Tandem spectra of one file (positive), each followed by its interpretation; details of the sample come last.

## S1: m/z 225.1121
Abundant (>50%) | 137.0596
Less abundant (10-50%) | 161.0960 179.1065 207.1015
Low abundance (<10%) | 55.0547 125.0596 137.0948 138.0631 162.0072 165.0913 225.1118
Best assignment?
Likely formula C12H16O4 ([M+H]+, ion C12H17O4+). It comes off at 3.3 min.
Peak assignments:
  137.0596 C8H9O2+
  161.0960 C11H13O+
  179.1065 C11H15O2+
  207.1015 C12H15O3+
  225.1118 C12H17O4+ precursor

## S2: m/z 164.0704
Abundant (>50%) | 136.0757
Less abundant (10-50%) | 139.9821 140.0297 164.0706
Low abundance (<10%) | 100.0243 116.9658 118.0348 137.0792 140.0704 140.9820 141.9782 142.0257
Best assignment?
Ion formula C9H10NO2+; adduct and structure open. Another ion of the same compound would help confirm this. It comes off at 3.3 min.
Peak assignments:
  136.0757 C8H10NO+
  164.0706 C9H10NO2+ precursor

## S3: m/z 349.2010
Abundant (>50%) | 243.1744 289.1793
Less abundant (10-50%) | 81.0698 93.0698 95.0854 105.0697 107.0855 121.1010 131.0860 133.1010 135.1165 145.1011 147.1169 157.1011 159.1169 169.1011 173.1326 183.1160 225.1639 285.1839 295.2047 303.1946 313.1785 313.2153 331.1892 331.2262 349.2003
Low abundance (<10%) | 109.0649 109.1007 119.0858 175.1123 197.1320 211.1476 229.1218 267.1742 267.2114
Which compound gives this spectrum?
Ion formula C20H29O5+; adduct and structure open. It comes off at 3.3 min.
Peak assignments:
  81.0698 C6H9+
  93.0698 C7H9+
  95.0854 C7H11+
  105.0697 C8H9+
  107.0855 C8H11+
  109.0649 C7H9O+
  109.1007 C8H13+
  119.0858 C9H11+
  121.1010 C9H13+
  131.0860 C10H11+
  133.1010 C10H13+
  135.1165 C10H15+
  145.1011 C11H13+
  147.1169 C11H15+
  157.1011 C12H13+
  159.1169 C12H15+
  169.1011 C13H13+
  173.1326 C13H17+
  175.1123 C12H15O+
  183.1160 C14H15+
  197.1320 C15H17+
  211.1476 C16H19+
  225.1639 C17H21+
  229.1218 C15H17O2+
  243.1744 C17H23O+
  267.1742 C19H23O+
  285.1839 C19H25O2+
  289.1793 C18H25O3+
  303.1946 C19H27O3+
  313.1785 C20H25O3+
  331.1892 C20H27O4+
  349.2003 C20H29O5+ precursor

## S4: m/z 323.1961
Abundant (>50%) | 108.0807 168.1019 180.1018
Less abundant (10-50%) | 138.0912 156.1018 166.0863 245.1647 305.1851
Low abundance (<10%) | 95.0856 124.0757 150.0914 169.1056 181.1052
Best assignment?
Tentative composition C17H27N2O4+. It comes off at 3.4 min.
Peak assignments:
  95.0856 C7H11+
  108.0807 C7H10N+
  124.0757 C7H10NO+
  138.0912 C8H12NO+
  150.0914 C9H12NO+
  156.1018 C8H14NO2+
  166.0863 C9H12NO2+
  168.1019 C9H14NO2+
  180.1018 C10H14NO2+
  245.1647 C15H21N2O+
  305.1851 C17H25N2O3+

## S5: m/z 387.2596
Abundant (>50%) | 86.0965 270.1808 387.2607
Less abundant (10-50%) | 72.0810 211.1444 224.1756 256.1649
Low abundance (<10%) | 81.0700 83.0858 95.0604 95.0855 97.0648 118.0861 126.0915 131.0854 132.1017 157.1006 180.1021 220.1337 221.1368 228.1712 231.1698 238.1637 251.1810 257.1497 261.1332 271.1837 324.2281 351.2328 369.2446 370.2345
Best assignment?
Likely formula C18H34N4O5 ([M+H]+, ion C18H35N4O5+). It comes off at 3.4 min.
Peak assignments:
  72.0810 C4H10N+
  86.0965 C5H12N+
  95.0604 C5H7N2+
  118.0861 C5H12NO2+
  126.0915 C7H12NO+
  132.1017 C6H14NO2+
  180.1021 C10H14NO2+
  211.1444 C11H19N2O2+
  224.1756 C12H22N3O+
  228.1712 C11H22N3O2+
  231.1698 C11H23N2O3+
  256.1649 C12H22N3O3+
  257.1497 C12H21N2O4+
  270.1808 C13H24N3O3+
  370.2345 C18H32N3O5+
  387.2607 C18H35N4O5+ precursor

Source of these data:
Species: Rattus norvegicus
Mass spectrometer: maXis
Preparation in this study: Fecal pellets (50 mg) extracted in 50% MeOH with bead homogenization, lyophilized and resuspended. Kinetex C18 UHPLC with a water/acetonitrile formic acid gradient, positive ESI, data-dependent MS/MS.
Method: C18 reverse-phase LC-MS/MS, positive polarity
Material: feces
Title: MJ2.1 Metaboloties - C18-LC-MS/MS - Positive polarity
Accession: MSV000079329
